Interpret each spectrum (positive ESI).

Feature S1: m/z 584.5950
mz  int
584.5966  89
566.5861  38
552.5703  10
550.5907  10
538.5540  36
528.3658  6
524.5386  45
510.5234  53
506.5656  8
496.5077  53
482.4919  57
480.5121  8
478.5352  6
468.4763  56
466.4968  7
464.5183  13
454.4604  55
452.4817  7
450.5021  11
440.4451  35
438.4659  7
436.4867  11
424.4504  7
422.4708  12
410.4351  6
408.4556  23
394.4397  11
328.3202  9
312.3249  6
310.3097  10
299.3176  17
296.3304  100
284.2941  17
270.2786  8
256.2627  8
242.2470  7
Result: Ion formula probably C37H78NO3+. Elutes at 58.1 min.
Peaks:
  242.2470 C15H32NO+
  256.2627 C16H34NO+
  270.2786 C17H36NO+
  284.2941 C18H38NO+
  296.3304 C20H42N+
  310.3097 C20H40NO+
  312.3249 C20H42NO+
  328.3202 C20H42NO2+
  394.4397 C27H56N+ (loss of C10H22O3)
  408.4556 C28H58N+ (loss of C9H20O3)
  410.4351 C27H56NO+ (loss of C10H22O2)
  422.4708 C29H60N+ (loss of C8H18O3)
  424.4504 C28H58NO+ (loss of C9H20O2)
  436.4867 C30H62N+ (loss of C7H16O3)
  438.4659 C29H60NO+ (loss of C8H18O2)
  440.4451 C28H58NO2+ (loss of C9H20O)
  450.5021 C31H64N+ (loss of C6H14O3)
  452.4817 C30H62NO+ (loss of C7H16O2)
  454.4604 C29H60NO2+ (loss of C8H18O)
  464.5183 C32H66N+ (loss of C5H12O3)
  466.4968 C31H64NO+ (loss of C6H14O2)
  468.4763 C30H62NO2+ (loss of C7H16O)
  480.5121 C32H66NO+ (loss of C5H12O2)
  482.4919 C31H64NO2+ (loss of C6H14O)
  496.5077 C32H66NO2+ (loss of C5H12O)
  506.5656 C35H72N+ (loss of C2H6O3)
  510.5234 C33H68NO2+ (loss of C4H10O)
  524.5386 C34H70NO2+ (loss of C3H8O)
  538.5540 C35H72NO2+ (loss of C2H6O)
  552.5703 C36H74NO2+ (loss of CH4O)
  566.5861 C37H76NO2+ (loss of H2O)
  584.5966 C37H78NO3+ precursor

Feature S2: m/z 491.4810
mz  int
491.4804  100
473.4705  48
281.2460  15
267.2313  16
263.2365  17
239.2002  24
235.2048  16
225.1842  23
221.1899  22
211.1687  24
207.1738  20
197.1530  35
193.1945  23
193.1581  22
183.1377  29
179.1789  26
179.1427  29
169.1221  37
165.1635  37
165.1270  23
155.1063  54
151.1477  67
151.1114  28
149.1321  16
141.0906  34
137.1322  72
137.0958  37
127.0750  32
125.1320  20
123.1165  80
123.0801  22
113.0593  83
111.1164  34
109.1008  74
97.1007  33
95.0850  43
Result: Ion formula probably C33H63O2+. Elutes at 58.8 min.
Peaks:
  95.0850 C7H11+
  97.1007 C7H13+
  109.1008 C8H13+
  111.1164 C8H15+
  113.0593 C6H9O2+
  123.0801 C8H11O+
  123.1165 C9H15+
  125.1320 C9H17+
  127.0750 C7H11O2+
  137.0958 C9H13O+
  137.1322 C10H17+
  141.0906 C8H13O2+
  149.1321 C11H17+
  151.1114 C10H15O+
  151.1477 C11H19+
  155.1063 C9H15O2+
  165.1270 C11H17O+
  165.1635 C12H21+
  169.1221 C10H17O2+
  179.1427 C12H19O+
  179.1789 C13H23+
  183.1377 C11H19O2+
  193.1581 C13H21O+
  193.1945 C14H25+
  197.1530 C12H21O2+
  207.1738 C14H23O+
  211.1687 C13H23O2+
  221.1899 C15H25O+
  225.1842 C14H25O2+
  235.2048 C16H27O+
  239.2002 C15H27O2+
  263.2365 C18H31O+
  267.2313 C17H31O2+
  281.2460 C18H33O2+
  473.4705 C33H61O+ (loss of H2O)
  491.4804 C33H63O2+ precursor

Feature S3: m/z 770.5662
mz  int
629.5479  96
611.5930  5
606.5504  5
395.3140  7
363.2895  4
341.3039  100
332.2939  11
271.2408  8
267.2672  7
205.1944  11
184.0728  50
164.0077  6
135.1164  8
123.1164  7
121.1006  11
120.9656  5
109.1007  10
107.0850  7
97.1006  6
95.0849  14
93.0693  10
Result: Composition C43H81NO8P+; not identified further. Class: Glycerophospholipids. Elutes at 59.4 min.
Peaks:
  93.0693 C7H9+
  95.0849 C7H11+
  97.1006 C7H13+
  107.0850 C8H11+
  109.1007 C8H13+
  121.1006 C9H13+
  123.1164 C9H15+
  135.1164 C10H15+
  184.0728 C5H15NO4P+
  205.1944 C15H25+
  267.2672 C18H35O+
  271.2408 C20H31+
  332.2939 C22H38NO+
  341.3039 C21H41O3+
  363.2895 C23H39O3+
  395.3140 C24H43O4+
  611.5930 C39H79O4+ (loss of C4H2NO4P)
  629.5479 C41H73O4+ (loss of C2H8NO4P)

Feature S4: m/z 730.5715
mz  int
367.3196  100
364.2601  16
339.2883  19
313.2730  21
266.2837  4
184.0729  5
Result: Composition C41H81NO7P+; not identified further. Class: Glycerophospholipids. Elutes at 60.7 min.
Peaks:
  184.0729 C5H15NO4P+
  266.2837 C18H36N+
  313.2730 C19H37O3+
  339.2883 C21H39O3+
  364.2601 C18H39NO4P+
  367.3196 C23H43O3+

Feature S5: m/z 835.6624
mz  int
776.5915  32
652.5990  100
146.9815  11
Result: Lipid SM 42:2;O2 (C47H93N2O6P, [M+Na]+); chains and positions are not fixed. Elutes at 61.2 min.
Peaks:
  146.9815 C2H5NaO4P+
  776.5915 C44H84NNaO6P+ (loss of C3H9N)

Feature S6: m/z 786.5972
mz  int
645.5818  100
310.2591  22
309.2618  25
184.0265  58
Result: Fragments are those of a phosphatidylethanolamine. Mass fits PE 39:2, C44H84NO8P, as [M+H]+. Sum composition; the individual chains are not resolved. Elutes at 61.5 min.
Peaks:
  645.5818 C42H77O4+ (loss of C2H8NO4P)

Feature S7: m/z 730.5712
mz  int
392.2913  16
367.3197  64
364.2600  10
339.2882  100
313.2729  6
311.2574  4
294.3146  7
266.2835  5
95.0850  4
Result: Composition C41H81NO7P+; not identified further. Class: Glycerophospholipids. Elutes at 61.7 min.
Peaks:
  95.0850 C7H11+
  266.2835 C18H36N+
  294.3146 C20H40N+
  311.2574 C19H35O3+
  313.2729 C19H37O3+
  339.2882 C21H39O3+
  364.2600 C18H39NO4P+
  367.3197 C23H43O3+
  392.2913 C20H43NO4P+

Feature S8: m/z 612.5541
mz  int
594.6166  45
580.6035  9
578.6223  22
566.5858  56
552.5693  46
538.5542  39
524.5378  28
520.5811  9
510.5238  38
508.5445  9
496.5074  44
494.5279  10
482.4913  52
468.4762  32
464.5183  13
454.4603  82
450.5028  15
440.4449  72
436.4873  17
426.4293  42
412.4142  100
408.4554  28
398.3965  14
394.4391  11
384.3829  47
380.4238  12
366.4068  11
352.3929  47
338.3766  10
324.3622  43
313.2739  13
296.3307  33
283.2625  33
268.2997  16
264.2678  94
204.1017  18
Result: Composition C37H74NO5+; not identified further. Class: Glycerolipids. Elutes at 61.9 min.
Peaks:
  264.2678 C18H34N+
  268.2997 C18H38N+
  283.2625 C18H35O2+
  296.3307 C20H42N+
  313.2739 C19H37O3+
  324.3622 C22H46N+
  338.3766 C23H48N+
  352.3929 C24H50N+
  366.4068 C25H52N+
  380.4238 C26H54N+
  384.3829 C24H50NO2+
  394.4391 C27H56N+
  398.3965 C25H52NO2+
  408.4554 C28H58N+
  412.4142 C26H54NO2+
  426.4293 C27H56NO2+ (loss of C10H18O3)
  436.4873 C30H62N+ (loss of C7H12O5)
  440.4449 C28H58NO2+ (loss of C9H16O3)
  450.5028 C31H64N+ (loss of C6H10O5)
  454.4603 C29H60NO2+ (loss of C8H14O3)
  464.5183 C32H66N+ (loss of C5H8O5)
  468.4762 C30H62NO2+ (loss of C7H12O3)
  482.4913 C31H64NO2+ (loss of C6H10O3)
  494.5279 C33H68NO+ (loss of C4H6O4)
  496.5074 C32H66NO2+ (loss of C5H8O3)
  508.5445 C34H70NO+ (loss of C3H4O4)
  510.5238 C33H68NO2+ (loss of C4H6O3)
  524.5378 C34H70NO2+ (loss of C3H4O3)
  538.5542 C35H72NO2+ (loss of C2H2O3)

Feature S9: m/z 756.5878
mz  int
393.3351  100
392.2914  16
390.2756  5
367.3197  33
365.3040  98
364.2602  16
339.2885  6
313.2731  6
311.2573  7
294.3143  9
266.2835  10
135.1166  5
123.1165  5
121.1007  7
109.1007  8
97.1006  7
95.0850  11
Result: Composition C43H83NO7P+; not identified further. Class: Glycerophospholipids. Elutes at 62.0 min.
Peaks:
  95.0850 C7H11+
  97.1006 C7H13+
  109.1007 C8H13+
  121.1007 C9H13+
  123.1165 C9H15+
  135.1166 C10H15+
  266.2835 C18H36N+
  294.3143 C20H40N+
  311.2573 C19H35O3+
  313.2731 C19H37O3+
  339.2885 C21H39O3+
  364.2602 C18H39NO4P+
  365.3040 C23H41O3+
  367.3197 C23H43O3+
  390.2756 C20H41NO4P+
  392.2914 C20H43NO4P+
  393.3351 C25H45O3+

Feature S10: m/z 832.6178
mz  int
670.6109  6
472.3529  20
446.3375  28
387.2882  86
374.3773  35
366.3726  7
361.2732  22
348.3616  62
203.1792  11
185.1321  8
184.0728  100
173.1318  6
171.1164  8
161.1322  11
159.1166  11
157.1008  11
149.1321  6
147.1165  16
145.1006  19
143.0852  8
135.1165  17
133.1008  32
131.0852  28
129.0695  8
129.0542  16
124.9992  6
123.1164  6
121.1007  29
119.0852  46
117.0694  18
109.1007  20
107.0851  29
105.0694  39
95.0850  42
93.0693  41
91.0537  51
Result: Composition C49H87NO7P+; not identified further. Elutes at 62.0 min.
Peaks:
  91.0537 C7H7+
  93.0693 C7H9+
  95.0850 C7H11+
  105.0694 C8H9+
  107.0851 C8H11+
  109.1007 C8H13+
  117.0694 C9H9+
  119.0852 C9H11+
  121.1007 C9H13+
  123.1164 C9H15+
  124.9992 C2H6O4P+
  129.0542 C6H9O3+
  129.0695 C10H9+
  131.0852 C10H11+
  133.1008 C10H13+
  135.1165 C10H15+
  143.0852 C11H11+
  145.1006 C11H13+
  147.1165 C11H15+
  149.1321 C11H17+
  157.1008 C12H13+
  159.1166 C12H15+
  161.1322 C12H17+
  171.1164 C13H15+
  173.1318 C13H17+
  184.0728 C5H15NO4P+
  185.1321 C14H17+
  203.1792 C15H23+
  348.3616 C24H46N+
  361.2732 C23H37O3+
  366.3726 C24H48NO+
  374.3773 C26H48N+
  387.2882 C25H39O3+
  446.3375 C24H49NO4P+
  472.3529 C26H51NO4P+
  670.6109 C44H80NO3+ (loss of C5H7O4P)

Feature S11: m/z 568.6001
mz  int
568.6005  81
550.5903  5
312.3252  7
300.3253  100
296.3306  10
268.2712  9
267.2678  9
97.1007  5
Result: Ion C37H78NO2+; neutral C37H77NO2, RDBE 0; structure open. Elutes at 62.1 min.
Peaks:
  97.1007 C7H13+
  267.2678 C18H35O+
  296.3306 C20H42N+
  300.3253 C19H42NO+
  312.3252 C20H42NO+
  550.5903 C37H76NO+ (loss of H2O)
  568.6005 C37H78NO2+ precursor

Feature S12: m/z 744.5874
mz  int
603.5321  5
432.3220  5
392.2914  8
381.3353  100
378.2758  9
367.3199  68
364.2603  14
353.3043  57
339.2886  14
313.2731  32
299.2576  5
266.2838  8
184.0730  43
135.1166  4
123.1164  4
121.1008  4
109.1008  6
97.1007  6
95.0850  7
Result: C42H83NO7P+; most likely C42H82NO7P as [M+H]+. No structure assigned. Class: Glycerophospholipids. Elutes at 62.4 min.
Peaks:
  95.0850 C7H11+
  97.1007 C7H13+
  109.1008 C8H13+
  121.1008 C9H13+
  123.1164 C9H15+
  135.1166 C10H15+
  184.0730 C5H15NO4P+
  266.2838 C18H36N+
  299.2576 C18H35O3+
  313.2731 C19H37O3+
  339.2886 C21H39O3+
  353.3043 C22H41O3+
  364.2603 C18H39NO4P+
  367.3199 C23H43O3+
  378.2758 C19H41NO4P+
  381.3353 C24H45O3+
  392.2914 C20H43NO4P+
  432.3220 C23H47NO4P+
  603.5321 C39H71O4+ (loss of C3H12NO3P)

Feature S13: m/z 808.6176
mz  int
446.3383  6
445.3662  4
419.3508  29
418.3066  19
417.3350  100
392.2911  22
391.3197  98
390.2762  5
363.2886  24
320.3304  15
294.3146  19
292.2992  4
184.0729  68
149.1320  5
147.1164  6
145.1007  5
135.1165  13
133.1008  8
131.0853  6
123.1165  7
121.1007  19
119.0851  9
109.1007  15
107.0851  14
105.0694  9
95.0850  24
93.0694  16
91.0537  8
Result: Composition C47H87NO7P+; not identified further. Class: Glycerophospholipids. Elutes at 62.9 min.
Peaks:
  91.0537 C7H7+
  93.0694 C7H9+
  95.0850 C7H11+
  105.0694 C8H9+
  107.0851 C8H11+
  109.1007 C8H13+
  119.0851 C9H11+
  121.1007 C9H13+
  123.1165 C9H15+
  131.0853 C10H11+
  133.1008 C10H13+
  135.1165 C10H15+
  145.1007 C11H13+
  147.1164 C11H15+
  149.1320 C11H17+
  184.0729 C5H15NO4P+
  292.2992 C20H38N+
  294.3146 C20H40N+
  320.3304 C22H42N+
  363.2886 C23H39O3+
  390.2762 C20H41NO4P+
  391.3197 C25H43O3+
  392.2911 C20H43NO4P+
  417.3350 C27H45O3+
  418.3066 C22H45NO4P+
  419.3508 C27H47O3+
  445.3662 C29H49O3+
  446.3383 C24H49NO4P+

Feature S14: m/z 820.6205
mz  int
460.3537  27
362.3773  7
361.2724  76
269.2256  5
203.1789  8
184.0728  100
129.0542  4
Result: Lipid: PC O-40:6 (C48H86NO7P, [M+H]+). Sum composition; the individual chains are not resolved. Elutes at 63.1 min.
Peaks:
  129.0542 C6H9O3+
  184.0728 C5H15NO4P+
  203.1789 C15H23+
  269.2256 C20H29+
  361.2724 C23H37O3+
  362.3773 C25H48N+
  460.3537 C25H51NO4P+

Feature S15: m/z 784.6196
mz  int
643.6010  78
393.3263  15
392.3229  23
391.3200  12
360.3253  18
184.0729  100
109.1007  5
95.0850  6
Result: Composition C45H87NO7P+; not identified further. Class: Glycerophospholipids. Elutes at 63.2 min.
Peaks:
  95.0850 C7H11+
  109.1007 C8H13+
  184.0729 C5H15NO4P+
  360.3253 C24H42NO+
  391.3200 C25H43O3+
  643.6010 C43H79O3+ (loss of C2H8NO4P)

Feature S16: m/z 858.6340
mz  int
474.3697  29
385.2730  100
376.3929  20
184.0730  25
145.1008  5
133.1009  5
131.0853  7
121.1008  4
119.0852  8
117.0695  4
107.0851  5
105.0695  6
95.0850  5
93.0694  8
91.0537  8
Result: Composition C51H89NO7P+; not identified further. Class: Glycerophospholipids. Elutes at 63.4 min.
Peaks:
  91.0537 C7H7+
  93.0694 C7H9+
  95.0850 C7H11+
  105.0695 C8H9+
  107.0851 C8H11+
  117.0695 C9H9+
  119.0852 C9H11+
  121.1008 C9H13+
  131.0853 C10H11+
  133.1009 C10H13+
  145.1008 C11H13+
  184.0730 C5H15NO4P+
  376.3929 C26H50N+
  385.2730 C25H37O3+

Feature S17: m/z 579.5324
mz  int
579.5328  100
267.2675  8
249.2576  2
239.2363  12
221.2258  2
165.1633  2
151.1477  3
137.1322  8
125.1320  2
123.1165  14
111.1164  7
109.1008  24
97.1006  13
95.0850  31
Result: Composition C37H71O4+; not identified further. Elutes at 64.2 min.
Peaks:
  95.0850 C7H11+
  97.1006 C7H13+
  109.1008 C8H13+
  111.1164 C8H15+
  123.1165 C9H15+
  125.1320 C9H17+
  137.1322 C10H17+
  151.1477 C11H19+
  165.1633 C12H21+
  221.2258 C16H29+
  239.2363 C16H31O+
  249.2576 C18H33+
  267.2675 C18H35O+
  579.5328 C37H71O4+ precursor

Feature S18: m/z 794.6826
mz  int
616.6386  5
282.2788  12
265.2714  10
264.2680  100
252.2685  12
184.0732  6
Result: C48H92NO7+; most likely C48H93NO8 as [M+H-H2O]+. No structure assigned. Class: Sphingolipids. Elutes at 64.5 min.
Peaks:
  252.2685 C17H34N+
  264.2680 C18H34N+
  282.2788 C18H36NO+
  616.6386 C42H82NO+ (loss of C6H10O6)

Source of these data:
Species: Homo sapiens
MS platform: LTQ Orbitrap Velos
Preparation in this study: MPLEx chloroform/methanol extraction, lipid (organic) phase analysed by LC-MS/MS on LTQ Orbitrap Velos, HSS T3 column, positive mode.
Sample metadata: time: 24 h; method: lipidomics, positive mode, HSS T3 column, LTQ Orbitrap Velos; treatment: icMERS-CoV infection; extract: MPLEx chloroform phase (lipids); material: primary human microvascular endothelial cells
Dataset: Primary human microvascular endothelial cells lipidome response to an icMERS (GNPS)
